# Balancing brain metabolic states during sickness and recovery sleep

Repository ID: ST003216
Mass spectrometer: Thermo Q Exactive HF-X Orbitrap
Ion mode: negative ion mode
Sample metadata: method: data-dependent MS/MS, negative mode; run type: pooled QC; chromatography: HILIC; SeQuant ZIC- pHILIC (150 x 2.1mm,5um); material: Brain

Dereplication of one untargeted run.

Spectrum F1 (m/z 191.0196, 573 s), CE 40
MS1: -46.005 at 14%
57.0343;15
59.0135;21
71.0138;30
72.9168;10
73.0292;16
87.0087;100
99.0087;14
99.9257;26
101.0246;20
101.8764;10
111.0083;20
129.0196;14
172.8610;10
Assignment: Ion formula C6H7O7-; adduct and structure open. (p = 1.00).
Assigned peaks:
- m/z 57.0343 C3H5O- loss of C3H2O6
- m/z 59.0135 C2H3O2- loss of C4H4O5
- m/z 71.0138 C3H3O2- loss of C3H4O5
- m/z 73.0292 C3H5O2- loss of C3H2O5
- m/z 87.0087 C3H3O3- loss of C3H4O4
- m/z 99.0087 C4H3O3- loss of C2H4O4
- m/z 101.0246 C4H5O3- loss of C2H2O4
- m/z 111.0083 C5H3O3- loss of CH4O4
- m/z 129.0196 C5H5O4- loss of CH2O3

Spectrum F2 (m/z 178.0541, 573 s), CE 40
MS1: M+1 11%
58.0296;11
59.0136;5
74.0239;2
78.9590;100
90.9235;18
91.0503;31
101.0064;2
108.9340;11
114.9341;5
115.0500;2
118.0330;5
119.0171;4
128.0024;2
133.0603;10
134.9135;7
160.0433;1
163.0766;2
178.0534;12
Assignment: Not annotated.

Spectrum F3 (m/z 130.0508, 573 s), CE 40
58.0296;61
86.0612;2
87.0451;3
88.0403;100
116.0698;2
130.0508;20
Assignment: Ion formula C5H8NO3-; adduct and structure open. Class: Carboxylic acids and derivatives. May be an in-source fragment. (p = 1.00).
Assigned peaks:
- m/z 58.0296 C2H4NO- loss of C3H4O2
- m/z 88.0403 C3H6NO2- loss of C2H2O
- m/z 130.0508 C5H8NO3- (precursor)

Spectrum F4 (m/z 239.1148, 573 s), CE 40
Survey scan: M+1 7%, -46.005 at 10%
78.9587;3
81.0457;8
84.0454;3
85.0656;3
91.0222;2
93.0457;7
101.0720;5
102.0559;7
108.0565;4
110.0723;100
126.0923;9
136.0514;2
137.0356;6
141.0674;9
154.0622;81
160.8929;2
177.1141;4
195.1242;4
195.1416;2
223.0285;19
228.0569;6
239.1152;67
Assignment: Ion formula C10H15N4O3-; adduct and structure open. (p = 1.00).
Assigned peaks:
- m/z 81.0457 C4H5N2- loss of C6H10N2O3
- m/z 93.0457 C5H5N2- loss of C5H10N2O3
- m/z 101.0720 C4H9N2O- loss of C6H6N2O2
- m/z 102.0559 C4H8NO2- loss of C6H7N3O
- m/z 110.0723 C5H8N3- loss of C5H7NO3
- m/z 126.0923 C7H12NO- loss of C3H3N3O2
- m/z 137.0356 C6H5N2O2- loss of C4H10N2O
- m/z 141.0674 C6H9N2O2- loss of C4H6N2O
- m/z 154.0622 C6H8N3O2- loss of C4H7NO
- m/z 177.1141 C9H13N4- loss of CH2O3
- m/z 239.1152 C10H15N4O3- (precursor)

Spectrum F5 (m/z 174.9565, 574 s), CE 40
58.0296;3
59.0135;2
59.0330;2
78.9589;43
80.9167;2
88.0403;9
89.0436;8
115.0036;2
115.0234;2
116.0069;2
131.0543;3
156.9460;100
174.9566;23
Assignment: Ion formula CH5O6P2-; adduct and structure open. May be an in-source fragment. (p = 0.92).
Assigned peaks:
- m/z 78.9589 O3P- loss of CH5O3P
- m/z 156.9460 CH3O5P2- loss of H2O
- m/z 174.9566 CH5O6P2- (precursor)

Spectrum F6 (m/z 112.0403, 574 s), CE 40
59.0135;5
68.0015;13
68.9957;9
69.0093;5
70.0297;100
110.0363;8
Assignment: Ion C5H6NO2-, likely [M-H]- of C5H7NO2; structure open. (p = 0.91).
Chance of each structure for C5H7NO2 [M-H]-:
- N-(1-hydroxyethenyl)prop-2-enamide, C=CC(=O)NC(=C)O (0.27)
- Glutarimide, O=C1CCCC(=O)N1 (0.14)
- something else (0.59)
Assigned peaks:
- m/z 59.0135 C2H3O2- loss of C3H3N
- m/z 70.0297 C3H4NO- loss of C2H2O

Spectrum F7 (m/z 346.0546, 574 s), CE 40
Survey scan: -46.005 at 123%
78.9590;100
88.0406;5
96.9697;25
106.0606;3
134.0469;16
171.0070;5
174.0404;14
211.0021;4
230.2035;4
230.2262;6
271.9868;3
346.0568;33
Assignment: Ion formula C10H13N5O7P-; adduct and structure open. (p = 1.00).
Assigned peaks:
- m/z 78.9590 O3P-
- m/z 88.0406 C3H6NO2-
- m/z 96.9697 H2O4P-
- m/z 134.0469 C5H4N5-
- m/z 346.0568 C10H13N5O7P- (precursor)

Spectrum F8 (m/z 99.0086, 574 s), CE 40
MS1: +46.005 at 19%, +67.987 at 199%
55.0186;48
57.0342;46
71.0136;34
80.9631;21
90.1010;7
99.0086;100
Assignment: Ion C4H3O3-, likely [M-H]- of C4H4O3; structure open. (p = 0.91).
Assigned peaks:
- m/z 55.0186 C3H3O- loss of CO2
- m/z 71.0136 C3H3O2- loss of CO
- m/z 99.0086 C4H3O3- (precursor)

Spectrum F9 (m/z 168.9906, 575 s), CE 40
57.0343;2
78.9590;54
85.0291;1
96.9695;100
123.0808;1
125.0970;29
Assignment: Ion formula C3H6O6P-; adduct and structure open. (p = 0.98).
Assigned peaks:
- m/z 78.9590 O3P- loss of C3H6O3
- m/z 96.9695 H2O4P- loss of C3H4O2

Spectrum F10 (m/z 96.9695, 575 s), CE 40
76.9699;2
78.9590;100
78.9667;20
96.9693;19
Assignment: Ion formula H2O4P-; adduct and structure open. May be an in-source fragment. (p = 0.97).
Assigned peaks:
- m/z 78.9590 O3P- loss of H2O
- m/z 96.9693 H2O4P- (precursor)

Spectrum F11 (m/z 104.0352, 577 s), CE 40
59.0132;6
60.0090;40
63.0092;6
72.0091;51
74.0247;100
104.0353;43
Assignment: Ion C3H6NO3-, likely [M-H]- of C3H7NO3; structure open. (p = 0.97).
Chance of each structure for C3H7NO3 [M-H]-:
- SERINE, NC(CO)C(=O)O (0.22)
- 2,3-dihydroxypropanamide, NC(=O)C(O)CO (0.04)
- something else (0.74)
Assigned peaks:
- m/z 59.0132 C2H3O2- loss of CH3NO
- m/z 60.0090 CH2NO2- loss of C2H4O
- m/z 63.0092 CH3O3- loss of C2H3N
- m/z 72.0091 C2H2NO2- loss of CH4O
- m/z 74.0247 C2H4NO2- loss of CH2O
- m/z 104.0353 C3H6NO3- (precursor)

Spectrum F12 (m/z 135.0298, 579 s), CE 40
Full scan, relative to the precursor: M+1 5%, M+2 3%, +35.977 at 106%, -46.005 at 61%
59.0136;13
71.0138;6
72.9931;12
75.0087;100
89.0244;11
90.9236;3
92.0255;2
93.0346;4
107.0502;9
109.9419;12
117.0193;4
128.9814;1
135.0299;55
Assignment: [M-H]-, C4H8O5, O=C(O)C(O)C(O)CO, Threonic acid [level 2] No standard was run, so an isomer is possible.
Assigned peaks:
- m/z 59.0136 C2H3O2- acetate or sugar cross-ring ion
- m/z 71.0138 C3H3O2- loss of CH2O2 + H2O
- m/z 72.9931 C2HO3- loss of C2H6O2
- m/z 75.0087 C2H3O3- loss of C2H4O2
- m/z 89.0244 C3H5O3- loss of CH2O2
- m/z 117.0193 C4H5O4- loss of H2O
- m/z 135.0299 C4H7O5- (precursor)

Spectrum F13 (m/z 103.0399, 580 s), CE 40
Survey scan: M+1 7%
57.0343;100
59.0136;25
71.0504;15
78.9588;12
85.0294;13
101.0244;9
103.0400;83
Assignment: Ion formula C4H7O3-; adduct and structure open. (p = 1.00).
Assigned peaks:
- m/z 57.0343 C3H5O- loss of CH2O2
- m/z 59.0136 C2H3O2- loss of C2H4O
- m/z 85.0294 C4H5O2- loss of H2O
- m/z 103.0400 C4H7O3- (precursor)

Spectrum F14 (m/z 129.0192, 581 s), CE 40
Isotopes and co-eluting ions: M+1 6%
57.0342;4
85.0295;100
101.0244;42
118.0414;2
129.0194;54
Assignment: Ion formula C5H5O4-; adduct and structure open. (p = 1.00).
Assigned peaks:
- m/z 57.0342 C3H5O- loss of C2O3
- m/z 85.0295 C4H5O2- loss of CO2
- m/z 101.0244 C4H5O3- loss of CO
- m/z 129.0194 C5H5O4- (precursor)

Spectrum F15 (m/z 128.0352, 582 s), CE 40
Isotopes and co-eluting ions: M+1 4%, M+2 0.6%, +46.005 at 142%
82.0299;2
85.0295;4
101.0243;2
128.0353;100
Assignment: Ion formula C5H6NO3-; adduct and structure open. (p = 1.00).
Assigned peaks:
- m/z 82.0299 C4H4NO- loss of CH2O2
- m/z 85.0295 C4H5O2- loss of HNCO
- m/z 101.0243 C4H5O3- loss of HCN
- m/z 128.0353 C5H6NO3- (precursor)

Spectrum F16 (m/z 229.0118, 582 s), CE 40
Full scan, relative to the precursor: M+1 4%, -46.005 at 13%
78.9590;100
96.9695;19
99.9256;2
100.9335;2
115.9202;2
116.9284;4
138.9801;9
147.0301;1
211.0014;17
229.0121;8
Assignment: Ion formula C5H10O8P-; adduct and structure open. (p = 1.00).
Assigned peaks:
- m/z 78.9590 O3P- loss of C5H10O5
- m/z 96.9695 H2O4P- loss of C5H8O4
- m/z 138.9801 C2H4O5P- loss of C3H6O3
- m/z 211.0014 C5H8O7P- loss of H2O
- m/z 229.0121 C5H10O8P- (precursor)

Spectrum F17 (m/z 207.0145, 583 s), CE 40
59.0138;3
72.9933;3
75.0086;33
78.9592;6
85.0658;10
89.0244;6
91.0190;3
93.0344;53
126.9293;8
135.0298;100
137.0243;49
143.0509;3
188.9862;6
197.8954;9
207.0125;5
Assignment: Ion C6H7O8-, likely [M-H]- of C6H8O8; structure open. (p = 0.98).
Chance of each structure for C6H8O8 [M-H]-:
- 3,4-dihydroxy-2-oxalooxybutanoic acid, O=C(O)C(=O)OC(C(=O)O)C(O)CO (0.26)
- something else (0.74)
Assigned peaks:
- m/z 75.0086 C2H3O3- loss of C4H4O5
- m/z 89.0244 C3H5O3- loss of C3H2O5
- m/z 135.0298 C4H7O5- loss of C2O3
- m/z 207.0125 C6H7O8- (precursor)

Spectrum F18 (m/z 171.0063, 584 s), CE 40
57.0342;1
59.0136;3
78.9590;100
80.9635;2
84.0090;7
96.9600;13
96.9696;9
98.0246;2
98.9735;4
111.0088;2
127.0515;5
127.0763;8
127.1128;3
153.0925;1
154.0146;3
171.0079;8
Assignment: Ion C3H8O6P-, likely [M-H]- of C3H9O6P; structure open. (p = 0.93).
Chance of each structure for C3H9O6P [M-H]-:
- Glycerol 3-phosphate, O=P(O)(O)OCC(O)CO (0.28)
- Glycerol 2-phosphate, O=P(O)(O)OC(CO)CO (0.23)
- something else (0.49)
Assigned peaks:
- m/z 78.9590 O3P- loss of C3H8O3
- m/z 96.9696 H2O4P- loss of C3H6O2
- m/z 171.0079 C3H8O6P- (precursor)

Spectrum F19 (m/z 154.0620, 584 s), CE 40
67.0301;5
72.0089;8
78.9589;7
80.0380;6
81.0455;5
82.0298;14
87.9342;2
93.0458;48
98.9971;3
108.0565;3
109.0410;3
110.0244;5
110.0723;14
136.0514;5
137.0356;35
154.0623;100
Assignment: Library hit: histidine; C6H9N3O2; [M-H]-; NC(Cc1cnc[nH]1)C(=O)O.
Assigned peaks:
- m/z 67.0301 C3H3N2- loss of C3H5NO2
- m/z 72.0089 C2H2NO2- loss of C4H6N2
- m/z 80.0380 C4H4N2-•
- m/z 81.0455 C4H5N2- from *Cc1cnc[nH]1
- m/z 93.0458 C5H5N2- loss of CH3NO2
- m/z 108.0565 C5H6N3- loss of CH2O2
- m/z 109.0410 C5H5N2O- loss of CH3NO
- m/z 110.0723 C5H8N3- loss of CO2
- m/z 136.0514 C6H6N3O- loss of H2O
- m/z 137.0356 C6H5N2O2- loss of NH3
- m/z 154.0623 C6H8N3O2- (precursor)

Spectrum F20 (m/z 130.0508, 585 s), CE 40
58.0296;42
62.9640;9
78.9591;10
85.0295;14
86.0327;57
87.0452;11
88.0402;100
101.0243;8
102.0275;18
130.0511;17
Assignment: Ion formula C5H8NO3-; adduct and structure open. Class: Carboxylic acids and derivatives. (p = 1.00).
Assigned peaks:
- m/z 58.0296 C2H4NO- loss of C3H4O2
- m/z 85.0295 C4H5O2- loss of CH3NO
- m/z 87.0452 C4H7O2- loss of HNCO
- m/z 88.0402 C3H6NO2- loss of C2H2O
- m/z 101.0243 C4H5O3- loss of CH3N
- m/z 130.0511 C5H8NO3- (precursor)

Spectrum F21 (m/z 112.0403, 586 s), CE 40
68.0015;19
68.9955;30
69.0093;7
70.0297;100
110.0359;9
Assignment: Ion C5H6NO2-, likely [M-H]- of C5H7NO2; structure open. (p = 0.94).
Chance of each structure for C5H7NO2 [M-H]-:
- Glutarimide, O=C1CCCC(=O)N1 (0.13)
- N-(1-hydroxyethenyl)prop-2-enamide, C=CC(=O)NC(=C)O (0.13)
- something else (0.74)
Assigned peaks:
- m/z 70.0297 C3H4NO- loss of C2H2O

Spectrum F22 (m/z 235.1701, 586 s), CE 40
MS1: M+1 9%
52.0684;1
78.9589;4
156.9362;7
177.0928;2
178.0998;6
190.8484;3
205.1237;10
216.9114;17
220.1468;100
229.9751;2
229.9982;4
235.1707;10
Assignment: Ion C15H23O2-, likely [M-H]- of C15H24O2; structure open. (p = 0.97).
Chance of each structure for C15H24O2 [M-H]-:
- 2,6-di-tert-butyl-4-methoxyphenol, COc1cc(C(C)(C)C)c(O)c(C(C)(C)C)c1 (0.30)
- 2,5-Di-tert-butyl-4-methoxyphenol, COc1cc(C(C)(C)C)c(O)cc1C(C)(C)C (0.16)
- something else (0.54)
Assigned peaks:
- m/z 205.1237 C13H17O2- loss of C2H6
- m/z 220.1468 C14H20O2-•
- m/z 235.1707 C15H23O2- (precursor)

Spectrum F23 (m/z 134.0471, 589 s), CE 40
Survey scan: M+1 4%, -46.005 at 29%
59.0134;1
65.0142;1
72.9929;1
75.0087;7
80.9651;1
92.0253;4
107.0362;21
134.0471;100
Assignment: Ion formula C5H4N5-; adduct and structure open. (p = 1.00).
Assigned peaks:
- m/z 92.0253 C4H2N3- loss of CH2N2
- m/z 107.0362 C4H3N4- loss of HCN
- m/z 134.0471 C5H4N5- (precursor)

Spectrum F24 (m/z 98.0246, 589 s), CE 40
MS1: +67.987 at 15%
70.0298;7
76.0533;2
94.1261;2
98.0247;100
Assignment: Ion C4H4NO2-, likely [M-H]- of C4H5NO2; structure open. (p = 0.95).
Chance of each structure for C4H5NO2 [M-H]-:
- Succinimide, O=C1CCC(=O)N1 (0.35)
- something else (0.65)
Assigned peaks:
- m/z 70.0298 C3H4NO- loss of CO
- m/z 98.0247 C4H4NO2- (precursor)

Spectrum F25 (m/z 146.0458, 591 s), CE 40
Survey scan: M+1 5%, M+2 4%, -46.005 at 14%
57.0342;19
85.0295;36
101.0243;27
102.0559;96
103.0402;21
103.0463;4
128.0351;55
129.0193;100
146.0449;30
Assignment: Ion formula C5H8NO4-; adduct and structure open. (p = 1.00).
Assigned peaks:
- m/z 57.0342 C3H5O- loss of C2H3NO3
- m/z 85.0295 C4H5O2- loss of CH3NO2
- m/z 101.0243 C4H5O3- loss of CH3NO
- m/z 102.0559 C4H8NO2- loss of CO2
- m/z 103.0402 C4H7O3- loss of HNCO
- m/z 128.0351 C5H6NO3- loss of H2O
- m/z 129.0193 C5H5O4- loss of NH3
- m/z 146.0449 C5H8NO4- (precursor)
